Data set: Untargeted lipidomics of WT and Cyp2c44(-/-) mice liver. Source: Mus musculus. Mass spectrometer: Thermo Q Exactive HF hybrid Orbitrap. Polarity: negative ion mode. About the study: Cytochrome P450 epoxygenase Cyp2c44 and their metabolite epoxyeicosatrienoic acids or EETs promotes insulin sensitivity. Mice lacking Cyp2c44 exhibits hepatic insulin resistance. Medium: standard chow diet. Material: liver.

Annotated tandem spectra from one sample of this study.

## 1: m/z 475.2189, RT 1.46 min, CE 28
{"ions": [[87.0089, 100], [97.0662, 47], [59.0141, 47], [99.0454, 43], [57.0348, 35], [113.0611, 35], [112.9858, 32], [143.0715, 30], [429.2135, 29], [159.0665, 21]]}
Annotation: The ion is C22H35O11-.
Annotated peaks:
  57.0348 = C3H5O-
  59.0141 = C2H3O2-
  87.0089 = C3H3O3-
  97.0662 = C6H9O-
  99.0454 = C5H7O2-
  113.0611 = C6H9O2-
  143.0715 = C7H11O3-
  159.0665 = C7H11O4-
  429.2135 = C21H33O9-

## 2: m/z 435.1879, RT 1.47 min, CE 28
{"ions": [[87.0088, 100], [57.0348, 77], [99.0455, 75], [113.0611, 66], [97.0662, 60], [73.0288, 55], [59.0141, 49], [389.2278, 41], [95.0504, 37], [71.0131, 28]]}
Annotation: The ion is C19H31O11-.
Annotated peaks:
  57.0348 = C3H5O-
  59.0141 = C2H3O2-
  71.0131 = C3H3O2-
  73.0288 = C3H5O2-
  87.0088 = C3H3O3-
  95.0504 = C6H7O-
  97.0662 = C6H9O-
  99.0455 = C5H7O2-
  113.0611 = C6H9O2-

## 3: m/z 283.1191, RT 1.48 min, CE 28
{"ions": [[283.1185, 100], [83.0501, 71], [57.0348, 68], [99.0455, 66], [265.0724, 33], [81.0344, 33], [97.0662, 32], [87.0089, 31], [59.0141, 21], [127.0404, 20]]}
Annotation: Likely formula C14H20O6 ([M-H]-, ion C14H19O6-).
Annotated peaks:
  57.0348 = C3H5O-
  59.0141 = C2H3O2-
  81.0344 = C5H5O-
  83.0501 = C5H7O-
  87.0089 = C3H3O3-
  97.0662 = C6H9O-
  99.0455 = C5H7O2-
  127.0404 = C6H7O3-
  283.1185 = precursor

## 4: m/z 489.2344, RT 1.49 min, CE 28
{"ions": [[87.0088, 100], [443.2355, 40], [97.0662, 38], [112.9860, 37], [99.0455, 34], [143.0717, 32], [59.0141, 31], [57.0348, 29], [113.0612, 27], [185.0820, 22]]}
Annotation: The ion is C23H37O11-.
Annotated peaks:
  57.0348 = C3H5O-
  59.0141 = C2H3O2-
  87.0088 = C3H3O3-
  97.0662 = C6H9O-
  99.0455 = C5H7O2-
  113.0612 = C6H9O2-
  143.0717 = C7H11O3-
  185.0820 = C9H13O4-

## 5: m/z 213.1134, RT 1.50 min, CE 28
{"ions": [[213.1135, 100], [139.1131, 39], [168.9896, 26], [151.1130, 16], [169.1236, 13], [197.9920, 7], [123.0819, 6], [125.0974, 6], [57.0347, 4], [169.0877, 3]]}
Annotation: The ion is C11H17O4-.
Annotated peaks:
  57.0347 = C3H5O-
  123.0819 = C8H11O-
  125.0974 = C8H13O-
  139.1131 = C9H15O-
  151.1130 = C10H15O-
  169.0877 = C9H13O3-
  169.1236 = C10H17O2-
  213.1135 = precursor

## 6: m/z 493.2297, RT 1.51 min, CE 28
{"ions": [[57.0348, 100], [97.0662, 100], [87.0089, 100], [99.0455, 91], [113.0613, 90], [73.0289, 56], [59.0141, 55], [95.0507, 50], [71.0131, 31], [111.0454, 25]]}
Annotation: The ion is C22H37O12-.
Annotated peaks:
  57.0348 = C3H5O-
  59.0141 = C2H3O2-
  71.0131 = C3H3O2-
  73.0289 = C3H5O2-
  87.0089 = C3H3O3-
  95.0507 = C6H7O-
  97.0662 = C6H9O-
  99.0455 = C5H7O2-
  111.0454 = C6H7O2-
  113.0613 = C6H9O2-

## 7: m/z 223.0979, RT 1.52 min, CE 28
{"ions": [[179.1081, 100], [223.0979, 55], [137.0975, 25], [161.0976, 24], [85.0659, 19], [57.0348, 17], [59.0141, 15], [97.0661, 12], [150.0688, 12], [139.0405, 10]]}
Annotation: Likely formula C12H16O4 ([M-H]-, ion C12H15O4-).
Annotated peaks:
  57.0348 = C3H5O-
  59.0141 = C2H3O2-
  85.0659 = C5H9O-
  97.0661 = C6H9O-
  137.0975 = C9H13O-
  139.0405 = C7H7O3-
  150.0688 = C9H10O2-•
  161.0976 = C11H13O-
  179.1081 = C11H15O2-
  223.0979 = precursor

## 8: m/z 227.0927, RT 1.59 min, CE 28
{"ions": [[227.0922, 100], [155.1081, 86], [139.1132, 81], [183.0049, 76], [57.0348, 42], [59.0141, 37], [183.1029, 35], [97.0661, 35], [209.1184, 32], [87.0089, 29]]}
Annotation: The ion is C11H15O5-.
Annotated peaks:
  57.0348 = C3H5O-
  59.0141 = C2H3O2-
  87.0089 = C3H3O3-
  97.0661 = C6H9O-
  139.1132 = C9H15O-
  155.1081 = C9H15O2-
  183.1029 = C10H15O3-
  227.0922 = precursor

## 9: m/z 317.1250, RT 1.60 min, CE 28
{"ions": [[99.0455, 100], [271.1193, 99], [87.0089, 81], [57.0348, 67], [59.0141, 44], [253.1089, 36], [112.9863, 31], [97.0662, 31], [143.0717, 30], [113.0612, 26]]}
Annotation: The ion is C14H21O8-.
Annotated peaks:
  57.0348 = C3H5O-
  59.0141 = C2H3O2-
  87.0089 = C3H3O3-
  97.0662 = C6H9O-
  99.0455 = C5H7O2-
  113.0612 = C6H9O2-
  143.0717 = C7H11O3-
  253.1089 = C13H17O5-
  271.1193 = C13H19O6-

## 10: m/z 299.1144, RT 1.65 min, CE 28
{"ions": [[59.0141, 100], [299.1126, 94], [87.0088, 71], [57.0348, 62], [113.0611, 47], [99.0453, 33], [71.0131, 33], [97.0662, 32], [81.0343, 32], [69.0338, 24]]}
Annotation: Tentative composition C14H19O7-.
Annotated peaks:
  57.0348 = C3H5O-
  59.0141 = C2H3O2-
  69.0338 = C4H5O-
  71.0131 = C3H3O2-
  81.0343 = C5H5O-
  87.0088 = C3H3O3-
  97.0662 = C6H9O-
  99.0453 = C5H7O2-
  113.0611 = C6H9O2-
  299.1126 = precursor

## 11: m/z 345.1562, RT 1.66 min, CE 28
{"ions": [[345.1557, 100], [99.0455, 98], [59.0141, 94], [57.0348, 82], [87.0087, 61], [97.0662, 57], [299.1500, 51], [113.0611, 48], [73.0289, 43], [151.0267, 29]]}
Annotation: The ion is C16H25O8-.
Annotated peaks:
  57.0348 = C3H5O-
  59.0141 = C2H3O2-
  73.0289 = C3H5O2-
  87.0087 = C3H3O3-
  97.0662 = C6H9O-
  99.0455 = C5H7O2-
  113.0611 = C6H9O2-
  299.1500 = C15H23O6-
  345.1557 = precursor

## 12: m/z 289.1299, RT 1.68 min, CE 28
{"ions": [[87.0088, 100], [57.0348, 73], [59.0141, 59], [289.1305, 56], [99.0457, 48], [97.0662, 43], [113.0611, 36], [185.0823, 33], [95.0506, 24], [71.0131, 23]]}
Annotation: Tentative composition C13H21O7-.
Annotated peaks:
  57.0348 = C3H5O-
  59.0141 = C2H3O2-
  71.0131 = C3H3O2-
  87.0088 = C3H3O3-
  95.0506 = C6H7O-
  97.0662 = C6H9O-
  99.0457 = C5H7O2-
  113.0611 = C6H9O2-
  185.0823 = C9H13O4-
  289.1305 = precursor

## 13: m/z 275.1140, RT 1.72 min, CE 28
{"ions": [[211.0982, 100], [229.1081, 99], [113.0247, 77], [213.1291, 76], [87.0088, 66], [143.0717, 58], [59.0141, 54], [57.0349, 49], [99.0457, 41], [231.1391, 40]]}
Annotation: The ion is C12H19O7-.
Annotated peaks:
  57.0349 = C3H5O-
  59.0141 = C2H3O2-
  87.0088 = C3H3O3-
  99.0457 = C5H7O2-
  113.0247 = C5H5O3-
  143.0717 = C7H11O3-
  211.0982 = C11H15O4-
  229.1081 = C11H17O5-

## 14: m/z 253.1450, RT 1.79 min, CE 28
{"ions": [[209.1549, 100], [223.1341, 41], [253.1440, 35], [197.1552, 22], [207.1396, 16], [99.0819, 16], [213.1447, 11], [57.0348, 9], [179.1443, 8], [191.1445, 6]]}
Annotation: The ion is C14H21O4-.
Annotated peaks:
  57.0348 = C3H5O-
  99.0819 = C6H11O-
  179.1443 = C12H19O-
  191.1445 = C13H19O-
  197.1552 = C12H21O2-
  207.1396 = C13H19O2-
  209.1549 = C13H21O2-
  223.1341 = C13H19O3-
  253.1440 = precursor

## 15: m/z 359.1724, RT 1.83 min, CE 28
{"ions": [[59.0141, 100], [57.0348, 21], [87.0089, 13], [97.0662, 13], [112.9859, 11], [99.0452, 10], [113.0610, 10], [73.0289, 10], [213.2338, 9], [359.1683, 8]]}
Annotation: The ion is C17H27O8-.
Annotated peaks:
  57.0348 = C3H5O-
  59.0141 = C2H3O2-
  73.0289 = C3H5O2-
  87.0089 = C3H3O3-
  97.0662 = C6H9O-
  99.0452 = C5H7O2-
  113.0610 = C6H9O2-
  359.1683 = precursor

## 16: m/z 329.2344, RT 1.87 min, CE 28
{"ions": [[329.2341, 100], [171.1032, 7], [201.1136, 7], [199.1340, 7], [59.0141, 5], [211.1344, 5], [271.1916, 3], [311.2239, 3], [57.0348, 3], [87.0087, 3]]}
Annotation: Likely formula C18H34O5 ([M-H]-, ion C18H33O5-).
Annotated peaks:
  57.0348 = C3H5O-
  59.0141 = C2H3O2-
  87.0087 = C3H3O3-
  171.1032 = C9H15O3-
  199.1340 = C11H19O3-
  201.1136 = C10H17O4-
  211.1344 = C12H19O3-
  271.1916 = C15H27O4-
  311.2239 = C18H31O4-
  329.2341 = precursor

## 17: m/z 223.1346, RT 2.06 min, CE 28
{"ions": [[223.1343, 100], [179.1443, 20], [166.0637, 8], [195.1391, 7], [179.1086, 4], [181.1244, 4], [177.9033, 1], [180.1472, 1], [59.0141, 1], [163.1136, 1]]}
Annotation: The ion is C13H19O3-.
Annotated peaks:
  59.0141 = C2H3O2-
  163.1136 = C11H15O-
  166.0637 = C9H10O3-•
  179.1086 = C11H15O2-
  179.1443 = C12H19O-
  181.1244 = C11H17O2-
  195.1391 = C12H19O2-
  223.1343 = precursor

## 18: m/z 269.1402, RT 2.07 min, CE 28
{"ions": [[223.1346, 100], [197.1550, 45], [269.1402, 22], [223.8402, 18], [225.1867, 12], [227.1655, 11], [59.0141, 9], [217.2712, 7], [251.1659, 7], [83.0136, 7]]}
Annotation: The ion is C14H21O5-. Another ion of the same compound would help confirm this.
Annotated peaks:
  59.0141 = C2H3O2-
  83.0136 = C4H3O2-
  197.1550 = C12H21O2-
  223.1346 = C13H19O3-
  269.1402 = precursor

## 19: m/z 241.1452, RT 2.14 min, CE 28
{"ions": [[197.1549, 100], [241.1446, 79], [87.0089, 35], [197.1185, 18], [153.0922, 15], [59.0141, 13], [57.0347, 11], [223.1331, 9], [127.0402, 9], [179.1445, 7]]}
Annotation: The ion is C13H21O4-.
Annotated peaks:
  57.0347 = C3H5O-
  59.0141 = C2H3O2-
  87.0089 = C3H3O3-
  127.0402 = C6H7O3-
  153.0922 = C9H13O2-
  179.1445 = C12H19O-
  197.1185 = C11H17O3-
  197.1549 = C12H21O2-
  241.1446 = precursor

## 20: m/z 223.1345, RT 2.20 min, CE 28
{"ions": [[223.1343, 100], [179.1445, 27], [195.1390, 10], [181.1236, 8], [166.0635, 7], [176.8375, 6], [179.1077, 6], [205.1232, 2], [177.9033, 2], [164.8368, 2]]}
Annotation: The ion is C13H19O3-.
Annotated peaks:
  166.0635 = C9H10O3-•
  179.1077 = C11H15O2-
  179.1445 = C12H19O-
  181.1236 = C11H17O2-
  195.1390 = C12H19O2-
  205.1232 = C13H17O2-
  223.1343 = precursor

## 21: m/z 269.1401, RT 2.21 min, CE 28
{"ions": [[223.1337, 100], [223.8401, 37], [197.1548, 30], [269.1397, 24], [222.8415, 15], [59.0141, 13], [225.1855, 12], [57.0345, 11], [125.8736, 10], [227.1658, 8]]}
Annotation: The ion is C14H21O5-. Another ion of the same compound would help confirm this.
Annotated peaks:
  57.0345 = C3H5O-
  59.0141 = C2H3O2-
  197.1548 = C12H21O2-
  223.1337 = C13H19O3-
  269.1397 = precursor

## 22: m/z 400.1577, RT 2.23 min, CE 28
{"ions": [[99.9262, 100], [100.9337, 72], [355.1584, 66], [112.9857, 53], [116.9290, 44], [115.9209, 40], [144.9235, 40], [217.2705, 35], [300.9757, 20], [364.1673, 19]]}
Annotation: No confident match or formula.

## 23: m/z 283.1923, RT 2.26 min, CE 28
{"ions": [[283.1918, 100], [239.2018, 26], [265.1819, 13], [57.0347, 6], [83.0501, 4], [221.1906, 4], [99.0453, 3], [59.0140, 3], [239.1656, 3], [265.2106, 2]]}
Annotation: The ion is C16H27O4-.
Annotated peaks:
  57.0347 = C3H5O-
  59.0140 = C2H3O2-
  83.0501 = C5H7O-
  99.0453 = C5H7O2-
  221.1906 = C15H25O-
  239.1656 = C14H23O3-
  239.2018 = C15H27O2-
  265.1819 = C16H25O3-
  283.1918 = precursor

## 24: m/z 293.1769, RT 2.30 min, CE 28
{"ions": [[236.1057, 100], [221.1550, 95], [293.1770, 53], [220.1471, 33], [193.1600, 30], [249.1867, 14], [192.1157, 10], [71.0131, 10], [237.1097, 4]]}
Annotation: Not annotated.

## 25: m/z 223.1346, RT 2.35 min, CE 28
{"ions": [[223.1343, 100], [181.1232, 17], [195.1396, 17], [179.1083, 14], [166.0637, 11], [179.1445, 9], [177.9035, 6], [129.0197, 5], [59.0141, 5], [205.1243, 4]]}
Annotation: The ion is C13H19O3-.
Annotated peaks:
  59.0141 = C2H3O2-
  166.0637 = C9H10O3-•
  179.1083 = C11H15O2-
  179.1445 = C12H19O-
  181.1232 = C11H17O2-
  195.1396 = C12H19O2-
  205.1243 = C13H17O2-
  223.1343 = precursor

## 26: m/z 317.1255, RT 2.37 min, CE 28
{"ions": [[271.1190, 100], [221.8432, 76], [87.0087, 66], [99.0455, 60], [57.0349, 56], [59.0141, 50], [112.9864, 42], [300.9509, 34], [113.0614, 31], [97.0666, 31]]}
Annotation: The ion is C14H21O8-.
Annotated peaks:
  57.0349 = C3H5O-
  59.0141 = C2H3O2-
  87.0087 = C3H3O3-
  97.0666 = C6H9O-
  99.0455 = C5H7O2-
  113.0614 = C6H9O2-
  271.1190 = C13H19O6-

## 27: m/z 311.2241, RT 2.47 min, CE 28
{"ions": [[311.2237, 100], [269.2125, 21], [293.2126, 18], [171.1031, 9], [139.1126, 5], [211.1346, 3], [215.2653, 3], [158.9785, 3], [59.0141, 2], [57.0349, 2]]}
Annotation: Tentative composition C18H31O4-.
Annotated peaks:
  57.0349 = C3H5O-
  59.0141 = C2H3O2-
  139.1126 = C9H15O-
  171.1031 = C9H15O3-
  211.1346 = C12H19O3-
  269.2125 = C16H29O3-
  293.2126 = C18H29O3-
  311.2237 = precursor

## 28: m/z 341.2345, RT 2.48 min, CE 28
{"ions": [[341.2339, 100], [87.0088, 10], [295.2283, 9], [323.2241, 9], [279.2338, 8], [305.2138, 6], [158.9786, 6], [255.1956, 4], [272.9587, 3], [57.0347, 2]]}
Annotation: Tentative composition C19H33O5-.
Annotated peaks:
  57.0347 = C3H5O-
  87.0088 = C3H3O3-
  279.2338 = C18H31O2-
  295.2283 = C18H31O3-
  305.2138 = C19H29O3-
  323.2241 = C19H31O4-
  341.2339 = precursor

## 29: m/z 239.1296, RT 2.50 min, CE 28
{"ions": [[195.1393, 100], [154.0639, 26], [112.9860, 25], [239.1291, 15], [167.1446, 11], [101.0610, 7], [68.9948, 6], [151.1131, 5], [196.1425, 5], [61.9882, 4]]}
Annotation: The ion is C13H19O4-.
Annotated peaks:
  101.0610 = C5H9O2-
  151.1131 = C10H15O-
  154.0639 = C8H10O3-•
  167.1446 = C11H19O-
  195.1393 = C12H19O2-
  239.1291 = precursor

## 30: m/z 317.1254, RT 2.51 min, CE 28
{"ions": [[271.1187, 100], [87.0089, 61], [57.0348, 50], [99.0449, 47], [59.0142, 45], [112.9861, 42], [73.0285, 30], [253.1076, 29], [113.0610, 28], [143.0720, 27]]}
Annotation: The ion is C14H21O8-.
Annotated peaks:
  57.0348 = C3H5O-
  59.0142 = C2H3O2-
  87.0089 = C3H3O3-
  99.0449 = C5H7O2-
  113.0610 = C6H9O2-
  143.0720 = C7H11O3-
  253.1076 = C13H17O5-
  271.1187 = C13H19O6-
